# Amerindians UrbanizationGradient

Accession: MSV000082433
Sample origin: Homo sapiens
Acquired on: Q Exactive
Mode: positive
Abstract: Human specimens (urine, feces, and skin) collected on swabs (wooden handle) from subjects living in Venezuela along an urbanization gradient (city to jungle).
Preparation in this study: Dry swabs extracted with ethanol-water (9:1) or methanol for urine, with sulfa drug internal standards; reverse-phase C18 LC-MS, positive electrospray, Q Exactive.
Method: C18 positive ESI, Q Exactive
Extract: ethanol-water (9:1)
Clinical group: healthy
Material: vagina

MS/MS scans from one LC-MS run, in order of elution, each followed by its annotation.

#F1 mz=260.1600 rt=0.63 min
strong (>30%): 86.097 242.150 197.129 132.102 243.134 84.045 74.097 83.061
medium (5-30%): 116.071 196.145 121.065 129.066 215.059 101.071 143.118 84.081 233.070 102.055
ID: Likely formula C11H21N3O4 ([M+H]+, ion C11H22N3O4+). Class: Carboxylic acids and derivatives. Estimated probability 0.95.
Peak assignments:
- 243.134 = C11H19N2O4+
- 242.150 = C11H20N3O3+
- 197.129 = C10H17N2O2+
- 196.145 = C10H18N3O+
- 143.118 = C7H15N2O+
- 132.102 = C6H14NO2+
- 129.066 = C5H9N2O2+
- 121.065 = C8H9O+
- 116.071 = C5H10NO2+
- 102.055 = C4H8NO2+
- 101.071 = C4H9N2O+
- 86.097 = C5H12N+
- 84.081 = C5H10N+
- 84.045 = C4H6NO+
- 83.061 = C4H7N2+
- 74.097 = C4H12N+
Structure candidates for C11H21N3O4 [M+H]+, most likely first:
- Gln-Ile, CCC(C)C(NC(=O)C(N)CCC(N)=O)C(=O)O: 0.10
- Gln-Leu, CC(C)CC(NC(=O)C(N)CCC(N)=O)C(=O)O: 0.06
- other: 0.84

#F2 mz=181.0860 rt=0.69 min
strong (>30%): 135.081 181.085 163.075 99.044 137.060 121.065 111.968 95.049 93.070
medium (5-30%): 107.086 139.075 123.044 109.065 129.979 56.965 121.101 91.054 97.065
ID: The ion is C10H13O3+. Estimated probability 1.00.
Peak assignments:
- 181.085 = C10H13O3+ precursor
- 163.075 = C10H11O2+
- 139.075 = C8H11O2+
- 137.060 = C8H9O2+
- 135.081 = C9H11O+
- 123.044 = C7H7O2+
- 121.065 = C8H9O+
- 109.065 = C7H9O+
- 107.086 = C8H11+
- 99.044 = C5H7O2+
- 97.065 = C6H9O+
- 95.049 = C6H7O+
- 93.070 = C7H9+
- 91.054 = C7H7+

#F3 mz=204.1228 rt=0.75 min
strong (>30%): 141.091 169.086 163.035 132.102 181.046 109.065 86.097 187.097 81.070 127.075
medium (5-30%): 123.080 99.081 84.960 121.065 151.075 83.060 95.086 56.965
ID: The ion is C9H18NO4+. Estimated probability 1.00.
Peak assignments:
- 187.097 = C9H15O4+
- 169.086 = C9H13O3+
- 151.075 = C9H11O2+
- 141.091 = C8H13O2+
- 127.075 = C7H11O2+
- 121.065 = C8H9O+
- 109.065 = C7H9O+
- 99.081 = C6H11O+
- 95.086 = C7H11+
- 81.070 = C6H9+

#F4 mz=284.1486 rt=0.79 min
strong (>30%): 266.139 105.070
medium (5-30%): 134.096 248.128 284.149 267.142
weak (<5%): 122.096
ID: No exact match. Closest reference: a known compound, OCC(O)C(O)C(O)C(CO)NCCc1ccccc1 ([M+H]+ 286.1649), shifted by -2.0157 (-H2). Ion C14H22NO5+, neutral C14H21NO5. Suggests two fewer hydrogens (one more ring or double bond).
Peak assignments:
- 284.149 = C14H22NO5+ precursor
- 266.139 = C14H20NO4+
- 248.128 = C14H18NO3+
- 134.096 = C9H12N+
- 122.096 = C8H12N+
- 105.070 = C8H9+

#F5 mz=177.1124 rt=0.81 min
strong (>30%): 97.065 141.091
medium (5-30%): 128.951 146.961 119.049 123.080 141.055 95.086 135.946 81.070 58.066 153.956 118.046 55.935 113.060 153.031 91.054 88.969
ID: Likely formula C8H16O4 ([M+H]+, ion C8H17O4+). Estimated probability 0.93.
Peak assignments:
- 141.091 = C8H13O2+
- 113.060 = C6H9O2+
- 97.065 = C6H9O+
- 95.086 = C7H11+
- 91.054 = C7H7+
- 81.070 = C6H9+
Structure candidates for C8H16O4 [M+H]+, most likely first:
- CC(O)C1(O)CCC(O)OC1C (in silico): 0.18
- 2,3-Dihydropyrenophorolic acid, CC(O)CCC(O)CCC(=O)O: 0.04
- other: 0.78

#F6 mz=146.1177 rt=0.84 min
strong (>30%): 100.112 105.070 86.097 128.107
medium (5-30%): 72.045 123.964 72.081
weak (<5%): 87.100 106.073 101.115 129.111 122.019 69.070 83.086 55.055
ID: The ion is C7H16NO2+. Estimated probability 1.00.
Peak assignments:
- 128.107 = C7H14NO+
- 100.112 = C6H14N+
- 86.097 = C5H12N+
- 72.081 = C4H10N+
- 72.045 = C3H6NO+

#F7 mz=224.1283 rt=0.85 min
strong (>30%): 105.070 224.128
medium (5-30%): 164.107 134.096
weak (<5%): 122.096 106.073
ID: The ion is C12H18NO3+. Estimated probability 1.00.
Peak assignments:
- 224.128 = C12H18NO3+ precursor
- 164.107 = C10H14NO+
- 134.096 = C9H12N+
- 122.096 = C8H12N+
- 105.070 = C8H9+

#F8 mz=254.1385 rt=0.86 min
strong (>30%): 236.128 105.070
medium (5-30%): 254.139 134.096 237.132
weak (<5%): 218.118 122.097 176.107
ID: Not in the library, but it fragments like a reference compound (OCC(O)C(O)C(O)CNCCc1ccccc1) offset by -2.0157 = -H2. Likely C13H19NO4, observed as [M+H]+. Probably two fewer hydrogens (one more ring or double bond); the site is not known. The formula is firmer than the structure.
Peak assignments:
- 254.139 = C13H20NO4+ precursor
- 236.128 = C13H18NO3+
- 218.118 = C13H16NO2+
- 134.096 = C9H12N+
- 122.097 = C8H12N+
- 105.070 = C8H9+

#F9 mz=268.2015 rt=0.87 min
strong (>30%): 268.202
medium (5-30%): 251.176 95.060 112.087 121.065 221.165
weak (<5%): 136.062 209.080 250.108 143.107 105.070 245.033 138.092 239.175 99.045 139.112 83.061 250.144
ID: Likely formula C14H25N3O2 ([M+H]+, ion C14H26N3O2+). Estimated probability 0.82.
Peak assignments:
- 268.202 = C14H26N3O2+ precursor
- 251.176 = C14H23N2O2+
- 239.175 = C13H23N2O2+
- 221.165 = C13H21N2O+
- 143.107 = C8H15O2+
- 139.112 = C9H15O+
- 138.092 = C8H12NO+
- 121.065 = C8H9O+
- 112.087 = C5H10N3+
- 105.070 = C8H9+
- 99.045 = C5H7O2+
- 95.060 = C5H7N2+
- 83.061 = C4H7N2+

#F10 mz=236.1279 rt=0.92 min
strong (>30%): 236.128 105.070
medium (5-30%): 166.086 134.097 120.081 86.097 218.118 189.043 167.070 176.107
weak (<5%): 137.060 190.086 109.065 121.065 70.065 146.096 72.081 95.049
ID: The ion is C13H18NO3+. Estimated probability 1.00.
Peak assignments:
- 236.128 = C13H18NO3+ precursor
- 218.118 = C13H16NO2+
- 190.086 = C11H12NO2+
- 176.107 = C11H14NO+
- 167.070 = C9H11O3+
- 166.086 = C9H12NO2+
- 146.096 = C10H12N+
- 137.060 = C8H9O2+
- 134.097 = C9H12N+
- 121.065 = C8H9O+
- 120.081 = C8H10N+
- 109.065 = C7H9O+
- 105.070 = C8H9+
- 86.097 = C5H12N+
- 70.065 = C4H8N+

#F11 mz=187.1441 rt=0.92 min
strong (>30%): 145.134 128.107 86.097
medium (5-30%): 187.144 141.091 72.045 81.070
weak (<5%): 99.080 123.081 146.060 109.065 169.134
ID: Level 2: N-(5-acetamidopentyl)acetamide | C9H18N2O2 | [M+H]+ | CC(=O)NCCCCCNC(C)=O. Belongs to Carboxylic acids and derivatives.
Peak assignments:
- 187.144 = C9H19N2O2+ precursor
- 169.134 = C9H17N2O+
- 145.134 = C7H17N2O+
- 128.107 = C7H14NO+ (piece *CCCCCNC(C)=O)
- 86.097 = C5H12N+
- 72.045 = C3H6NO+

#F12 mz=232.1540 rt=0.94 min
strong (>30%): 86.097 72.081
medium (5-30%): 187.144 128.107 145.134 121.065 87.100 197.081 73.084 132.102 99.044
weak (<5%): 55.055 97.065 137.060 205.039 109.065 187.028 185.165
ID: The ion is C11H22NO4+. Class: Carboxylic acids and derivatives. Estimated probability 1.00.
Peak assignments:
- 137.060 = C8H9O2+
- 132.102 = C6H14NO2+
- 128.107 = C7H14NO+
- 121.065 = C8H9O+
- 109.065 = C7H9O+
- 99.044 = C5H7O2+
- 97.065 = C6H9O+
- 86.097 = C5H12N+
- 72.081 = C4H10N+
- 55.055 = C4H7+

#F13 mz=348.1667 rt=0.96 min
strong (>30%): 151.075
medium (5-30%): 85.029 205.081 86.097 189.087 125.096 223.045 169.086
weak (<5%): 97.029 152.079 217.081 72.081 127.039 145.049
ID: The ion is C15H26NO8+. Class: Organooxygen compounds. Estimated probability 1.00.
Peak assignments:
- 223.045 = C7H11O8+
- 169.086 = C9H13O3+
- 151.075 = C9H11O2+
- 97.029 = C5H5O2+
- 85.029 = C4H5O2+

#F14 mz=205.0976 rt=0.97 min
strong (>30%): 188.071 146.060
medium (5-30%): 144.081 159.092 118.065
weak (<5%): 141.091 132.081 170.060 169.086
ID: Tryptophan, C11H12N2O2, [M+H]+, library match (level 2). SMILES NC(Cc1c[nH]c2ccccc12)C(=O)O Ambiguous: O=C(O)CNCc1c[nH]c2ccccc12 fits too. (Indoles and derivatives).
Peak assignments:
- 188.071 = C11H10NO2+
- 170.060 = C11H8NO+
- 159.092 = C10H11N2+
- 146.060 = C9H8NO+
- 144.081 = C10H10N+
- 132.081 = C9H10N+
- 118.065 = C8H8N+

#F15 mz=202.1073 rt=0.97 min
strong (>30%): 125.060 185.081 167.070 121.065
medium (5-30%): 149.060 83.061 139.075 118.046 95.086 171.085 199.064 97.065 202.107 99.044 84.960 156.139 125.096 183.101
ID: Likely formula C9H12O4 ([M+NH4]+, ion C9H16NO4+). Estimated probability 0.92.
Peak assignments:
- 202.107 = C9H16NO4+ precursor
- 185.081 = C9H13O4+
- 167.070 = C9H11O3+
- 149.060 = C9H9O2+
- 139.075 = C8H11O2+
- 125.060 = C7H9O2+
- 121.065 = C8H9O+
- 99.044 = C5H7O2+
- 97.065 = C6H9O+
- 95.086 = C7H11+

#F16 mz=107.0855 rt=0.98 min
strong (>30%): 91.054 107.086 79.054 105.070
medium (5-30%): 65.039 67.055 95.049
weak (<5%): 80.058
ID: The ion is C8H11+. Estimated probability 1.00.
Peak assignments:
- 107.086 = C8H11+ precursor
- 91.054 = C7H7+
- 79.054 = C6H7+
- 67.055 = C5H7+
- 65.039 = C5H5+

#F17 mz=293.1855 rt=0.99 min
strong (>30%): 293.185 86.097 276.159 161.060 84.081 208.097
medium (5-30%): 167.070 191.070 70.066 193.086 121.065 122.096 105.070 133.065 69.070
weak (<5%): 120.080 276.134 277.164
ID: The ion is C16H25N2O3+. Estimated probability 0.93.
Peak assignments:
- 293.185 = C16H25N2O3+ precursor
- 276.159 = C16H22NO3+
- 208.097 = C11H14NO3+
- 193.086 = C11H13O3+
- 191.070 = C11H11O3+
- 167.070 = C9H11O3+
- 161.060 = C10H9O2+
- 133.065 = C9H9O+
- 122.096 = C8H12N+
- 121.065 = C8H9O+
- 120.080 = C8H10N+
- 105.070 = C8H9+
- 86.097 = C5H12N+
- 84.081 = C5H10N+
- 70.066 = C4H8N+
- 69.070 = C5H9+

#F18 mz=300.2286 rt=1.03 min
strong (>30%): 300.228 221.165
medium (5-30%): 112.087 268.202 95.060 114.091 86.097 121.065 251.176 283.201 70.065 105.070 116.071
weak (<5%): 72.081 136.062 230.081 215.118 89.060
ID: Ion formula probably C15H30N3O3+. Estimated probability 0.78.
Peak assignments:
- 300.228 = C15H30N3O3+ precursor
- 283.201 = C15H27N2O3+
- 268.202 = C14H26N3O2+
- 251.176 = C14H23N2O2+
- 221.165 = C13H21N2O+
- 121.065 = C8H9O+
- 116.071 = C5H10NO2+
- 114.091 = C6H12NO+
- 112.087 = C5H10N3+
- 105.070 = C8H9+
- 95.060 = C5H7N2+
- 86.097 = C5H12N+
- 72.081 = C4H10N+
- 70.065 = C4H8N+

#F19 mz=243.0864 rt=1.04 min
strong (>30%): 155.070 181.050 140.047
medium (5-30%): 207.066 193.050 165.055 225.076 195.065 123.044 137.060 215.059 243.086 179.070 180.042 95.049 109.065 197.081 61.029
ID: Likely formula C11H14O6 ([M+H]+, ion C11H15O6+). Class: Organooxygen compounds. Estimated probability 0.99.
Peak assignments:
- 243.086 = C11H15O6+ precursor
- 225.076 = C11H13O5+
- 207.066 = C11H11O4+
- 197.081 = C10H13O4+
- 195.065 = C10H11O4+
- 193.050 = C10H9O4+
- 181.050 = C9H9O4+
- 180.042 = C9H8O4+•
- 179.070 = C10H11O3+
- 165.055 = C9H9O3+
- 155.070 = C8H11O3+
- 140.047 = C7H8O3+•
- 137.060 = C8H9O2+
- 123.044 = C7H7O2+
- 109.065 = C7H9O+
- 95.049 = C6H7O+
- 61.029 = C2H5O2+
Structure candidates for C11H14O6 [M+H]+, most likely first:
- 2,3-dihydroxy-1-(4-hydroxy-3,5-dimethoxyphenyl)propan-1-one, COc1cc(C(=O)C(O)CO)cc(OC)c1O: 0.48
- methyl 2-hydroxy-2-(4-hydroxy-3,5-dimethoxyphenyl)acetate, COC(=O)C(O)c1cc(OC)c(O)c(OC)c1: 0.04
- other: 0.48

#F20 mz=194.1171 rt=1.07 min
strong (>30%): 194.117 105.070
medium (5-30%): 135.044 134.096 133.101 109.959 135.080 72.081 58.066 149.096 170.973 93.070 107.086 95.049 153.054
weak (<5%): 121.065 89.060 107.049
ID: The ion is C11H16NO2+. Estimated probability 1.00.
Peak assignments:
- 194.117 = C11H16NO2+ precursor
- 149.096 = C10H13O+
- 135.080 = C9H11O+
- 135.044 = C8H7O2+
- 134.096 = C9H12N+
- 121.065 = C8H9O+
- 107.086 = C8H11+
- 107.049 = C7H7O+
- 105.070 = C8H9+
- 95.049 = C6H7O+
- 93.070 = C7H9+
- 72.081 = C4H10N+
- 58.066 = C3H8N+

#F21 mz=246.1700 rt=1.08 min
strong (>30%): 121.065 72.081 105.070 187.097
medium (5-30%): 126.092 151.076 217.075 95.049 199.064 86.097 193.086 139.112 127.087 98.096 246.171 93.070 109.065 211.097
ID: The ion is C12H24NO4+. Estimated probability 0.99.
Peak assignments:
- 246.171 = C12H24NO4+ precursor
- 187.097 = C9H15O4+
- 151.076 = C9H11O2+
- 139.112 = C9H15O+
- 126.092 = C7H12NO+
- 121.065 = C8H9O+
- 109.065 = C7H9O+
- 105.070 = C8H9+
- 98.096 = C6H12N+
- 95.049 = C6H7O+
- 93.070 = C7H9+
- 86.097 = C5H12N+
- 72.081 = C4H10N+

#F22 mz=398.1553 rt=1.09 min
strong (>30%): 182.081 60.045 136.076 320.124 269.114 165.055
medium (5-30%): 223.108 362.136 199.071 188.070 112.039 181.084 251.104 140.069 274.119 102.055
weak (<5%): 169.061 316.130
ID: Likely formula C17H23N3O8 ([M+H]+, ion C17H24N3O8+). Class: Polypeptides. Estimated probability 1.00.
Peak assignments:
- 362.136 = C17H20N3O6+
- 320.124 = C15H18N3O5+
- 316.130 = C16H18N3O4+
- 274.119 = C14H16N3O3+
- 269.114 = C12H17N2O5+
- 251.104 = C12H15N2O4+
- 223.108 = C11H15N2O3+
- 199.071 = C8H11N2O4+
- 188.070 = C11H10NO2+
- 182.081 = C9H12NO3+
- 169.061 = C7H9N2O3+
- 165.055 = C9H9O3+
- 136.076 = C8H10NO+
- 112.039 = C5H6NO2+
- 102.055 = C4H8NO2+
- 60.045 = C2H6NO+
Structure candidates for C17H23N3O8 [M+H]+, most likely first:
- CC(=O)NC(CO)C(=O)NC(CO)C(=O)NC(Cc1ccc(O)cc1)C(=O)O (in silico): 0.11
- Glu-Ser-Tyr, NC(CCC(=O)O)C(=O)NC(CO)C(=O)NC(Cc1ccc(O)cc1)C(=O)O: 0.07
- other: 0.82

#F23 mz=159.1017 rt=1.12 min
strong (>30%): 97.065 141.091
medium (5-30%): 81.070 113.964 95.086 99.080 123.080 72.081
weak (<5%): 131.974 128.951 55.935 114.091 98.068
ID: Likely formula C8H14O3 ([M+H]+, ion C8H15O3+). Estimated probability 0.96.
Peak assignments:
- 141.091 = C8H13O2+
- 99.080 = C6H11O+
- 97.065 = C6H9O+
- 95.086 = C7H11+
- 81.070 = C6H9+

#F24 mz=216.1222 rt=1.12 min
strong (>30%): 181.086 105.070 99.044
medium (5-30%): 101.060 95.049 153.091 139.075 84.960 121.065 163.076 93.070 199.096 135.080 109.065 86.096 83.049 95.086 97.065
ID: Likely formula C10H14O4 ([M+NH4]+, ion C10H18NO4+). Estimated probability 0.97.
Peak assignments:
- 199.096 = C10H15O4+
- 181.086 = C10H13O3+
- 163.076 = C10H11O2+
- 153.091 = C9H13O2+
- 139.075 = C8H11O2+
- 135.080 = C9H11O+
- 121.065 = C8H9O+
- 109.065 = C7H9O+
- 105.070 = C8H9+
- 101.060 = C5H9O2+
- 99.044 = C5H7O2+
- 97.065 = C6H9O+
- 95.086 = C7H11+
- 95.049 = C6H7O+
- 93.070 = C7H9+
- 83.049 = C5H7O+
Structure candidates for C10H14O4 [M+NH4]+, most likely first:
- 1-(2-methyl-5-oxooxolan-2-yl)pentane-1,4-dione, CC(=O)CCC(=O)C1(C)CCC(=O)O1: 0.23
- CC1C2OC3(C)CC(=O)C1CC3(O)O2: 0.03
- other: 0.74

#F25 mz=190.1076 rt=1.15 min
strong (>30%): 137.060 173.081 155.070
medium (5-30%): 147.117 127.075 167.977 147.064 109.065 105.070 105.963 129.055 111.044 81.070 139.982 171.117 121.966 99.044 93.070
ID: Likely formula C8H12O4 ([M+NH4]+, ion C8H16NO4+). Estimated probability 0.91.
Peak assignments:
- 173.081 = C8H13O4+
- 155.070 = C8H11O3+
- 137.060 = C8H9O2+
- 129.055 = C6H9O3+
- 127.075 = C7H11O2+
- 111.044 = C6H7O2+
- 109.065 = C7H9O+
- 99.044 = C5H7O2+
- 93.070 = C7H9+
- 81.070 = C6H9+

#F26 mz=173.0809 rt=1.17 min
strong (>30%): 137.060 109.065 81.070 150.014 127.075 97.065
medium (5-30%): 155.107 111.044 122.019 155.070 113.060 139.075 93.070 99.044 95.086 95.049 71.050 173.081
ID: The ion is C8H13O4+. Estimated probability 0.99.
Peak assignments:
- 173.081 = C8H13O4+ precursor
- 155.070 = C8H11O3+
- 137.060 = C8H9O2+
- 127.075 = C7H11O2+
- 113.060 = C6H9O2+
- 111.044 = C6H7O2+
- 109.065 = C7H9O+
- 99.044 = C5H7O2+
- 97.065 = C6H9O+
- 95.086 = C7H11+
- 95.049 = C6H7O+
- 93.070 = C7H9+
- 81.070 = C6H9+
- 71.050 = C4H7O+

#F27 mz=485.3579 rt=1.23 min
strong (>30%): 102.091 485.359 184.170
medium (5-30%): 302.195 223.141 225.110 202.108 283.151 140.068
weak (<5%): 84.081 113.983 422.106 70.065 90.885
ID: Likely formula C26H48N2O6 ([M+H]+, ion C26H49N2O6+). Estimated probability 0.95.
Peak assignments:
- 485.359 = C26H49N2O6+ precursor
- 302.195 = C15H28NO5+
- 202.108 = C9H16NO4+
- 184.170 = C11H22NO+
- 113.983 = C3NO4+
- 102.091 = C5H12NO+
- 84.081 = C5H10N+
Structure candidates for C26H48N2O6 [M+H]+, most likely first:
- CC1(C)CC(OC(=O)CCC(=O)OC2CC(C)(C)N(CCO)C(C)(C)C2)CC(C)(C)N1CCO: 0.49
- CCON1C(C)(C)CC(OC(=O)CCC(=O)OC2CC(C)(C)N(OCC)C(C)(C)C2)CC1(C)C: 0.05
- other: 0.46

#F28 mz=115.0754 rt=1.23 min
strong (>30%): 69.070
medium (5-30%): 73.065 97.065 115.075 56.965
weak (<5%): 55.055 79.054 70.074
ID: Likely formula C6H10O2 ([M+H]+, ion C6H11O2+). Class: Lactones. Estimated probability 0.97.
Peak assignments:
- 115.075 = C6H11O2+ precursor
- 97.065 = C6H9O+
- 73.065 = C4H9O+
- 69.070 = C5H9+
- 55.055 = C4H7+
Structure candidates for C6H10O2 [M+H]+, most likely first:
- Caprolactone, O=C1CCCCCO1: 0.27
- 5-Hexanolide, CC1CCCC(=O)O1: 0.05
- Gamma-Caprolactone, CCC1CCC(=O)O1: 0.04
- other: 0.64

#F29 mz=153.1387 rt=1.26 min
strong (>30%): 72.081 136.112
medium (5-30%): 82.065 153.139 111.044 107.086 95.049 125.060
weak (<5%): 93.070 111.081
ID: The ion is C9H17N2+. Estimated probability 1.00.
Peak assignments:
- 153.139 = C9H17N2+ precursor
- 136.112 = C9H14N+
- 107.086 = C8H11+
- 93.070 = C7H9+
- 82.065 = C5H8N+
- 72.081 = C4H10N+
